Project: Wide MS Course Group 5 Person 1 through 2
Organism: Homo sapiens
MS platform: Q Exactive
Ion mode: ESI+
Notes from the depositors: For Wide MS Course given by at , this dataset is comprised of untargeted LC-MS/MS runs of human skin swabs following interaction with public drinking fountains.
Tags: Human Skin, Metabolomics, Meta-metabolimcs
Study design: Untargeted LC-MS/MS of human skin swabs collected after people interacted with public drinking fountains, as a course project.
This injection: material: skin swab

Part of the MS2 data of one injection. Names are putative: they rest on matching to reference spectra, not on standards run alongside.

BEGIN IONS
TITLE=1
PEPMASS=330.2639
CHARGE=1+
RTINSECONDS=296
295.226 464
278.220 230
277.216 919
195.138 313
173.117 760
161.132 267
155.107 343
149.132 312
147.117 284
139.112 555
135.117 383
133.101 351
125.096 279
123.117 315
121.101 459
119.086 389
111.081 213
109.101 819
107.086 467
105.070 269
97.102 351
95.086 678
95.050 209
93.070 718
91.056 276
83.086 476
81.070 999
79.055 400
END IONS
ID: C18H36NO4+; most likely C18H32O4 as [M+NH4]+. No structure assigned.
Peak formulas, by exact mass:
79.055 = C6H7+
81.070 = C6H9+
83.086 = C6H11+
93.070 = C7H9+
95.050 = C6H7O+
95.086 = C7H11+
97.102 = C7H13+
105.070 = C8H9+
107.086 = C8H11+
109.101 = C8H13+
111.081 = C7H11O+
119.086 = C9H11+
121.101 = C9H13+
123.117 = C9H15+
133.101 = C10H13+
135.117 = C10H15+
139.112 = C9H15O+
147.117 = C11H15+
149.132 = C11H17+
155.107 = C9H15O2+
161.132 = C12H17+
173.117 = C9H17O3+
277.216 = C18H29O2+
295.226 = C18H31O3+

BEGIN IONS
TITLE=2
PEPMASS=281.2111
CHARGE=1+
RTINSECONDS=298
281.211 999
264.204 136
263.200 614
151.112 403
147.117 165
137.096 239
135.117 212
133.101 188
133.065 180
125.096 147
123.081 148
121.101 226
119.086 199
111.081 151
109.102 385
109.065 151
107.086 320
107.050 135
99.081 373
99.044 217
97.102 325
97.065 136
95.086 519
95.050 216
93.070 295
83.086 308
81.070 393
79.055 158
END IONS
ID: C17H29O3+; most likely C17H28O3 as [M+H]+. No structure assigned.
Peak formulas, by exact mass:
79.055 = C6H7+
81.070 = C6H9+
83.086 = C6H11+
93.070 = C7H9+
95.050 = C6H7O+
95.086 = C7H11+
97.065 = C6H9O+
97.102 = C7H13+
99.044 = C5H7O2+
99.081 = C6H11O+
107.050 = C7H7O+
107.086 = C8H11+
109.065 = C7H9O+
109.102 = C8H13+
111.081 = C7H11O+
119.086 = C9H11+
121.101 = C9H13+
133.065 = C9H9O+
133.101 = C10H13+
135.117 = C10H15+
137.096 = C9H13O+
147.117 = C11H15+
151.112 = C10H15O+
263.200 = C17H27O2+
281.211 = C17H29O3+ (precursor)

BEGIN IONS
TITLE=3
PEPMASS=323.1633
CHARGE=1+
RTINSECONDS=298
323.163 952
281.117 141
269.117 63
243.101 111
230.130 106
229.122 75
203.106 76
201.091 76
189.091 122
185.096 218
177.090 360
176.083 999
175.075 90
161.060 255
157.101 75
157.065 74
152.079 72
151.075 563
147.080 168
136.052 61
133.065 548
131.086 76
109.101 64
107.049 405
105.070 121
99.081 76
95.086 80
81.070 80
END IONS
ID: Precursor ion composition C21H23O3+; no structure assigned.
Peak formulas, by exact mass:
81.070 = C6H9+
95.086 = C7H11+
99.081 = C6H11O+
105.070 = C8H9+
107.049 = C7H7O+
109.101 = C8H13+
131.086 = C10H11+
133.065 = C9H9O+
147.080 = C10H11O+
151.075 = C9H11O2+
157.065 = C11H9O+
157.101 = C12H13+
161.060 = C10H9O2+
175.075 = C11H11O2+
176.083 = C11H12O2+•
177.090 = C11H13O2+
185.096 = C13H13O+
189.091 = C12H13O2+
201.091 = C13H13O2+
203.106 = C13H15O2+
229.122 = C15H17O2+
230.130 = C15H18O2+•
243.101 = C15H15O3+
269.117 = C17H17O3+
281.117 = C18H17O3+
323.163 = C21H23O3+ (precursor)

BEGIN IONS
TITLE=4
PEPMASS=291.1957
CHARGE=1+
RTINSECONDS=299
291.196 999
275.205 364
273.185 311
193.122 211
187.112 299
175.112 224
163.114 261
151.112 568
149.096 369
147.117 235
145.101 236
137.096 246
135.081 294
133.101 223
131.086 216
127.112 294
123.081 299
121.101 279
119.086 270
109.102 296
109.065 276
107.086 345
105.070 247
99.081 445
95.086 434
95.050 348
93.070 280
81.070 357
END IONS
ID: Ion formula C18H27O3+; adduct and structure open.
Peak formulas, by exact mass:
81.070 = C6H9+
93.070 = C7H9+
95.050 = C6H7O+
95.086 = C7H11+
99.081 = C6H11O+
105.070 = C8H9+
107.086 = C8H11+
109.065 = C7H9O+
109.102 = C8H13+
119.086 = C9H11+
121.101 = C9H13+
127.112 = C8H15O+
131.086 = C10H11+
133.101 = C10H13+
135.081 = C9H11O+
137.096 = C9H13O+
145.101 = C11H13+
147.117 = C11H15+
149.096 = C10H13O+
151.112 = C10H15O+
175.112 = C12H15O+
187.112 = C13H15O+
193.122 = C12H17O2+
273.185 = C18H25O2+
291.196 = C18H27O3+ (precursor)
Ranked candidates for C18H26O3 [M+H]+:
12-[(1Z,3Z)-hexa-1,3-dienoxy]dodeca-6,9,11-trienoic acid, CCC=CC=COC=CC=CCC=CCCCCC(=O)O, p=9%
not listed, p=91%

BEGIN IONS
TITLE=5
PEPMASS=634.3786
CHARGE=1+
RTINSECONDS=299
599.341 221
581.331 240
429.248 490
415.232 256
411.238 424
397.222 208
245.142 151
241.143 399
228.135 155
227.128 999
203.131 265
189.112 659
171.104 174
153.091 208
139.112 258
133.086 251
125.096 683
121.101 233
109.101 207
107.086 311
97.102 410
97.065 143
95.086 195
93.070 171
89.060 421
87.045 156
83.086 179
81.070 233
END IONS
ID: Ion formula C31H56NO12+; adduct and structure open.
Peak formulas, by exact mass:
81.070 = C6H9+
83.086 = C6H11+
87.045 = C4H7O2+
89.060 = C4H9O2+
93.070 = C7H9+
95.086 = C7H11+
97.065 = C6H9O+
97.102 = C7H13+
107.086 = C8H11+
109.101 = C8H13+
121.101 = C9H13+
133.086 = C6H13O3+
139.112 = C9H15O+
153.091 = C9H13O2+
171.104 = C12H13N+•
189.112 = C9H17O4+
203.131 = C13H17NO+•
227.128 = C12H19O4+
241.143 = C13H21O4+
245.142 = C15H19NO2+•
397.222 = C21H33O7+
411.238 = C22H35O7+
415.232 = C21H35O8+
429.248 = C22H37O8+
581.331 = C31H49O10+
599.341 = C31H51O11+

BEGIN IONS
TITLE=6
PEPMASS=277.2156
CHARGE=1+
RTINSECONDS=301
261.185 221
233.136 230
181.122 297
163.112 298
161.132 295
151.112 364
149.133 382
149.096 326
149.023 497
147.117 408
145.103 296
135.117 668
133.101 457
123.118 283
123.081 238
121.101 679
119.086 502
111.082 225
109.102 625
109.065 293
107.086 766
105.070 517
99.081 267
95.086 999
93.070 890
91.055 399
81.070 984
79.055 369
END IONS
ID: No annotation.

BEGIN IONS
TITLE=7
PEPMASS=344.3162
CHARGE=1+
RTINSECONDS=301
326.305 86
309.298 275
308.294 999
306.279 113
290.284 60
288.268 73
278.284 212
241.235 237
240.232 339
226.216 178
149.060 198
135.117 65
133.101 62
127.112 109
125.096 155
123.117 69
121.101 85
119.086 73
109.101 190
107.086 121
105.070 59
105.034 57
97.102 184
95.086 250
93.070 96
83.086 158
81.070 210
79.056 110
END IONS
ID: C20H42NO3+; most likely C20H41NO3 as [M+H]+. No structure assigned.
Peak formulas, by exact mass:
81.070 = C6H9+
83.086 = C6H11+
93.070 = C7H9+
95.086 = C7H11+
97.102 = C7H13+
105.070 = C8H9+
107.086 = C8H11+
109.101 = C8H13+
119.086 = C9H11+
121.101 = C9H13+
123.117 = C9H15+
127.112 = C8H15O+
133.101 = C10H13+
135.117 = C10H15+
226.216 = C14H28NO+
240.232 = C15H30NO+
278.284 = C19H36N+
290.284 = C20H36N+
308.294 = C20H38NO+
326.305 = C20H40NO2+

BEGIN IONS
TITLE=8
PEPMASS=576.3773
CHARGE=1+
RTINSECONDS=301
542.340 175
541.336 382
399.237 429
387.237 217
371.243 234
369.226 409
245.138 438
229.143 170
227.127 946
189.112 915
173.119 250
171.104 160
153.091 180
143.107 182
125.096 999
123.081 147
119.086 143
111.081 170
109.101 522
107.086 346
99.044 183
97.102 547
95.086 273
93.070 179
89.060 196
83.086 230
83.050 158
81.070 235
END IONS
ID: Ion formula C29H54NO10+; adduct and structure open.
Peak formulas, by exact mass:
81.070 = C6H9+
83.050 = C5H7O+
83.086 = C6H11+
89.060 = C4H9O2+
93.070 = C7H9+
95.086 = C7H11+
97.102 = C7H13+
99.044 = C5H7O2+
107.086 = C8H11+
109.101 = C8H13+
111.081 = C7H11O+
119.086 = C9H11+
143.107 = C8H15O2+
153.091 = C9H13O2+
171.104 = C12H13N+•
173.119 = C12H15N+•
189.112 = C9H17O4+
227.127 = C12H19O4+
229.143 = C12H21O4+
245.138 = C12H21O5+
369.226 = C20H33O6+
371.243 = C20H35O6+
387.237 = C20H35O7+
399.237 = C21H35O7+
541.336 = C29H49O9+

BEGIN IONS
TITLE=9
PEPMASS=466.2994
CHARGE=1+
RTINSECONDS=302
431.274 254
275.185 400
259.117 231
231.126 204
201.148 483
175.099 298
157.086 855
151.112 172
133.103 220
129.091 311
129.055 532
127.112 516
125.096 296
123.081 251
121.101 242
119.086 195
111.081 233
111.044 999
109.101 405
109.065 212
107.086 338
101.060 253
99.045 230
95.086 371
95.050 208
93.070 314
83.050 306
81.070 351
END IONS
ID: Ion formula C22H44NO9+; adduct and structure open.
Peak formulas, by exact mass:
81.070 = C6H9+
83.050 = C5H7O+
93.070 = C7H9+
95.050 = C6H7O+
95.086 = C7H11+
99.045 = C5H7O2+
101.060 = C5H9O2+
107.086 = C8H11+
109.065 = C7H9O+
109.101 = C8H13+
111.044 = C6H7O2+
111.081 = C7H11O+
119.086 = C9H11+
121.101 = C9H13+
127.112 = C8H15O+
129.055 = C6H9O3+
129.091 = C7H13O2+
151.112 = C10H15O+
157.086 = C8H13O3+
175.099 = C11H13NO+•
201.148 = C11H21O3+
231.126 = C14H17NO2+•
275.185 = C14H27O5+

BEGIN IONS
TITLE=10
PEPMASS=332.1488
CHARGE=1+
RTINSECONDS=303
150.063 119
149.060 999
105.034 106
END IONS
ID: C18H18O5, seen as [M+NH4]+; assigned to Diethylene glycol dibenzoate, O=C(OCCOCCOC(=O)c1ccccc1)c1ccccc1. Likely class: Benzene and substituted derivatives.
Peak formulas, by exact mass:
105.034 = C7H5O+ benzoyl
149.060 = C9H9O2+ (piece *CCOC(=O)c1ccccc1)
Ranked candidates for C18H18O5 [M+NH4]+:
Diethylene glycol dibenzoate, O=C(OCCOCCOC(=O)c1ccccc1)c1ccccc1, p=97%
not listed, p=3%

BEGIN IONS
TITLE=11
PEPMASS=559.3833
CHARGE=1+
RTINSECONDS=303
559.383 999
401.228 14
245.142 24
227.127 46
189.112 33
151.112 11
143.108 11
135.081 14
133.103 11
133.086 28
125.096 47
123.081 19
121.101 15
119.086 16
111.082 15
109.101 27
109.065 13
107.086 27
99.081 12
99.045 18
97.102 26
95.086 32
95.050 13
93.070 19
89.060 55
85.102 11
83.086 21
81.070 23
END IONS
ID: C28H56NaO9+; most likely C28H56O9 as [M+Na]+. No structure assigned. Another ion of the same compound would help confirm this.
Peak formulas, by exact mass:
81.070 = C6H9+
83.086 = C6H11+
85.102 = C6H13+
89.060 = C4H9O2+
93.070 = C7H9+
95.050 = C6H7O+
95.086 = C7H11+
97.102 = C7H13+
99.081 = C6H11O+
107.086 = C8H11+
109.065 = C7H9O+
109.101 = C8H13+
119.086 = C9H11+
121.101 = C9H13+
133.086 = C6H13O3+
135.081 = C9H11O+
151.112 = C10H15O+
189.112 = C9H17O4+
227.127 = C12H19O4+
559.383 = C28H56NaO9+ (precursor)

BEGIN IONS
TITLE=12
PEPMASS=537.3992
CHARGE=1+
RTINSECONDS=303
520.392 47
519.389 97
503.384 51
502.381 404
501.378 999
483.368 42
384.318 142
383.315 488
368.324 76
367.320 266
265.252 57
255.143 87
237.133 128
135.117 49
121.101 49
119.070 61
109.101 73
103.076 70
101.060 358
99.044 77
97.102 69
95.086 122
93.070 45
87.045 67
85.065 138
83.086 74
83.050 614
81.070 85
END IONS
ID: C28H57O9+; most likely C28H56O9 as [M+H]+. No structure assigned.
Peak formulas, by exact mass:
81.070 = C6H9+
83.050 = C5H7O+
83.086 = C6H11+
85.065 = C5H9O+
87.045 = C4H7O2+
93.070 = C7H9+
95.086 = C7H11+
97.102 = C7H13+
99.044 = C5H7O2+
101.060 = C5H9O2+
103.076 = C5H11O2+
109.101 = C8H13+
119.070 = C5H11O3+
121.101 = C9H13+
135.117 = C10H15+
237.133 = C10H21O6+
255.143 = C10H23O7+
265.252 = C18H33O+
483.368 = C28H51O6+
501.378 = C28H53O7+
519.389 = C28H55O8+
Ranked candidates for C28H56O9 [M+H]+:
CCCCCCC(O)CCCCCCCCCCC(=O)OCC(CO)(CO)COCC(CO)(CO)CO (in silico), p=8%
CCCCCCCCCCCCCCCCC(O)C(=O)OCC(CO)(CO)COCC(CO)(CO)CO, p=6%
CC(C)CCCCCCCCCCCCCC(O)C(=O)OCC(CO)(CO)COCC(CO)(CO)CO, p=4%
not listed, p=82%

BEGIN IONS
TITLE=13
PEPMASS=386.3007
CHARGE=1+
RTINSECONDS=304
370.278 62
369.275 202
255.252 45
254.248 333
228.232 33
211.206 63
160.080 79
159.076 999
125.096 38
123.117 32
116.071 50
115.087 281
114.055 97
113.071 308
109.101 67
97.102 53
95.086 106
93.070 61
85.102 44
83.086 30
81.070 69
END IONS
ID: C20H40N3O4+; most likely C20H39N3O4 as [M+H]+. No structure assigned. Likely class: Carboxylic acids and derivatives.
Peak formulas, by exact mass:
81.070 = C6H9+
85.102 = C6H13+
93.070 = C7H9+
95.086 = C7H11+
97.102 = C7H13+
109.101 = C8H13+
113.071 = C5H9N2O+
114.055 = C5H8NO2+
115.087 = C5H11N2O+
116.071 = C5H10NO2+
159.076 = C6H11N2O3+
211.206 = C14H27O+
254.248 = C16H32NO+
369.275 = C20H37N2O4+
Ranked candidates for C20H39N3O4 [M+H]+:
Citrulline-C14:0, CCCCCCCCCCCCCC(=O)NC(CCCNC(N)=O)C(=O)O (in silico), p=12%
not listed, p=88%

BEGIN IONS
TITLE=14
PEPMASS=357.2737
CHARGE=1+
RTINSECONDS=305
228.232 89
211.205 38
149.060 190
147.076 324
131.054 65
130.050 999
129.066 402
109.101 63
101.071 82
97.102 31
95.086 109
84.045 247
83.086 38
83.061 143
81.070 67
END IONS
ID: [M+H]+ of Gln-C14:0 (C19H36N2O4); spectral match. C(=O)(O)C(CCC(N)=O)NC(=O)CCCCCCCCCCCCC Chain, branch and double-bond positions are not determined.
Peak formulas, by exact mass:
81.070 = C6H9+
83.061 = C4H7N2+
83.086 = C6H11+
84.045 = C4H6NO+
95.086 = C7H11+
97.102 = C7H13+
101.071 = C4H9N2O+
109.101 = C8H13+
129.066 = C5H9N2O2+
130.050 = C5H8NO3+
147.076 = C5H11N2O3+
149.060 = C9H9O2+
211.205 = C14H27O+
228.232 = C14H30NO+

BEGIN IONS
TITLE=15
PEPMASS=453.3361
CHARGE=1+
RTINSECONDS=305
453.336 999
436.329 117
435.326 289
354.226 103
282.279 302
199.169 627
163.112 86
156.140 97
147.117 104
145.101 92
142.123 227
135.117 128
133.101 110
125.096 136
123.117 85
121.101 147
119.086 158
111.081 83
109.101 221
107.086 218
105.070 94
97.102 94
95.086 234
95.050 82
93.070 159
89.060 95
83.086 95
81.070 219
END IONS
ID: Ion formula C30H45O3+; adduct and structure open.
Peak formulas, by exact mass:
81.070 = C6H9+
83.086 = C6H11+
93.070 = C7H9+
95.050 = C6H7O+
95.086 = C7H11+
97.102 = C7H13+
105.070 = C8H9+
107.086 = C8H11+
109.101 = C8H13+
111.081 = C7H11O+
119.086 = C9H11+
121.101 = C9H13+
123.117 = C9H15+
133.101 = C10H13+
135.117 = C10H15+
145.101 = C11H13+
147.117 = C11H15+
163.112 = C11H15O+
199.169 = C12H23O2+
435.326 = C30H43O2+
453.336 = C30H45O3+ (precursor)

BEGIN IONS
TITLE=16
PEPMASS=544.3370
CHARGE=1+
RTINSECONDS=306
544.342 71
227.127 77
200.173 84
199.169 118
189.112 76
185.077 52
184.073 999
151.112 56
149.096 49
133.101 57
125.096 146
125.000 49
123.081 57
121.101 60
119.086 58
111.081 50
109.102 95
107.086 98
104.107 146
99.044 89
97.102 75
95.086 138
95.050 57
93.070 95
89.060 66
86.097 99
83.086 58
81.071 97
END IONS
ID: lysophosphatidylcholine; LPC 20:4; C28H50NO7P; [M+H]+. Double-bond position and branching are not determined.
Peak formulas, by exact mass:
81.071 = C6H9+
83.086 = C6H11+
86.097 = C5H12N+
93.070 = C7H9+
95.050 = C6H7O+
95.086 = C7H11+
97.102 = C7H13+
99.044 = C5H7O2+
104.107 = C5H14NO+
107.086 = C8H11+
109.102 = C8H13+
111.081 = C7H11O+
119.086 = C9H11+
121.101 = C9H13+
125.000 = C2H6O4P+
133.101 = C10H13+
149.096 = C10H13O+
151.112 = C10H15O+
184.073 = C5H15NO4P+
189.112 = C9H17O4+
199.169 = C12H23O2+
227.127 = C12H19O4+
544.342 = C28H51NO7P+ (precursor)

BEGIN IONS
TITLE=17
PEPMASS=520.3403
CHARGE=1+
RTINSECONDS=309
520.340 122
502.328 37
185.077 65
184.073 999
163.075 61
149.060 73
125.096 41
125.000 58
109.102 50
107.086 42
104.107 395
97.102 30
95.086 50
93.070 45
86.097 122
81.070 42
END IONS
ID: LPC 18:2, C26H50NO7P, [M+H]+; lysophosphatidylcholine by its class-specific fragments.
Peak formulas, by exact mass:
81.070 = C6H9+
86.097 = C5H12N+
93.070 = C7H9+
95.086 = C7H11+
104.107 = C5H14NO+
107.086 = C8H11+
109.102 = C8H13+
125.000 = C2H6O4P+
149.060 = C9H9O2+
163.075 = C10H11O2+
184.073 = C5H15NO4P+
520.340 = C26H51NO7P+ (precursor)

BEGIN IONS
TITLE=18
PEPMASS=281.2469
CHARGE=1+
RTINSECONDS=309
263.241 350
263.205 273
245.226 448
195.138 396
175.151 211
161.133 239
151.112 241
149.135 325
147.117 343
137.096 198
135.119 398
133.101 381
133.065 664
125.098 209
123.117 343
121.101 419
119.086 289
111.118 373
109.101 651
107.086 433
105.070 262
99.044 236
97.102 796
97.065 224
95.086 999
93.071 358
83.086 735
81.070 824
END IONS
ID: Ion formula C18H33O2+; adduct and structure open. Likely class: Fatty Acyls.
Peak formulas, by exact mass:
81.070 = C6H9+
83.086 = C6H11+
95.086 = C7H11+
97.065 = C6H9O+
97.102 = C7H13+
99.044 = C5H7O2+
105.070 = C8H9+
107.086 = C8H11+
109.101 = C8H13+
119.086 = C9H11+
121.101 = C9H13+
123.117 = C9H15+
133.101 = C10H13+
137.096 = C9H13O+
147.117 = C11H15+
151.112 = C10H15O+
195.138 = C12H19O2+
245.226 = C18H29+

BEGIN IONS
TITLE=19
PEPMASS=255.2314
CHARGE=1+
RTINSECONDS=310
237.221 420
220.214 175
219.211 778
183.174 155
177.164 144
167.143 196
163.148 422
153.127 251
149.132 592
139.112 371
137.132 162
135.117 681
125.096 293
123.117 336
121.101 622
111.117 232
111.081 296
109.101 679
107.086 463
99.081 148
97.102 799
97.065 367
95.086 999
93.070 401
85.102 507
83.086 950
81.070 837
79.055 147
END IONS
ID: Ion formula C16H31O2+; adduct and structure open. Likely class: Fatty Acyls.
Peak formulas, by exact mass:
79.055 = C6H7+
81.070 = C6H9+
83.086 = C6H11+
85.102 = C6H13+
93.070 = C7H9+
95.086 = C7H11+
97.065 = C6H9O+
97.102 = C7H13+
99.081 = C6H11O+
107.086 = C8H11+
109.101 = C8H13+
111.081 = C7H11O+
111.117 = C8H15+
121.101 = C9H13+
123.117 = C9H15+
135.117 = C10H15+
137.132 = C10H17+
139.112 = C9H15O+
153.127 = C10H17O+
167.143 = C11H19O+
177.164 = C13H21+
183.174 = C12H23O+
219.211 = C16H27+
237.221 = C16H29O+

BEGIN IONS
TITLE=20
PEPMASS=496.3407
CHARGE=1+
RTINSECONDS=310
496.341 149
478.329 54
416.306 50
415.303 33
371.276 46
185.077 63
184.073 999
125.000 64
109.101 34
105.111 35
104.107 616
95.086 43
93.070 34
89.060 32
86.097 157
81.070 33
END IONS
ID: LPC 16:0, C24H50NO7P, [M+H]+; lysophosphatidylcholine by its class-specific fragments.
Peak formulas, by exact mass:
86.097 = C5H12N+
95.086 = C7H11+
104.107 = C5H14NO+
125.000 = C2H6O4P+
184.073 = C5H15NO4P+
478.329 = C24H49NO6P+
496.341 = C24H51NO7P+ (precursor)

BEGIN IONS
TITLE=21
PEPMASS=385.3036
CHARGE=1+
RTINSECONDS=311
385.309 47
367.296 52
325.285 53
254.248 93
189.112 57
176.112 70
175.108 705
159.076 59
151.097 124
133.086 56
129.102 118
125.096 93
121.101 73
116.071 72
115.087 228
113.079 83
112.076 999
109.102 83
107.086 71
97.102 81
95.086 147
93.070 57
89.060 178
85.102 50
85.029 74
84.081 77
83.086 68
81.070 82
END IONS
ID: C21H41N2O4+; most likely C21H40N2O4 as [M+H]+. No structure assigned.
Peak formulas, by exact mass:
81.070 = C6H9+
83.086 = C6H11+
84.081 = C5H10N+
85.029 = C4H5O2+
85.102 = C6H13+
93.070 = C7H9+
95.086 = C7H11+
97.102 = C7H13+
107.086 = C8H11+
109.102 = C8H13+
112.076 = C6H10NO+
115.087 = C5H11N2O+
116.071 = C5H10NO2+
121.101 = C9H13+
129.102 = C6H13N2O+
151.097 = C6H15O4+
159.076 = C6H11N2O3+
175.108 = C7H15N2O3+
189.112 = C9H17O4+
254.248 = C16H32NO+
325.285 = C19H37N2O2+
367.296 = C21H39N2O3+
385.309 = C21H41N2O4+ (precursor)

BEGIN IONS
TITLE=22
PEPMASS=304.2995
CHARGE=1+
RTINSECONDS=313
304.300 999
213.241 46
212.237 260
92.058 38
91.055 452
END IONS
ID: Benzododecinium, CCCCCCCCCCCC[N+](C)(C)Cc1ccccc1 or a close isomer (C21H38N, [M]+). Likely class: Benzene and substituted derivatives.
Peak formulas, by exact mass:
91.055 = C7H7+
212.237 = C14H30N+
304.300 = C21H38N+ (precursor)
Ranked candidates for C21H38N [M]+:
Benzododecinium, CCCCCCCCCCCC[N+](C)(C)Cc1ccccc1, p=96%
not listed, p=4%
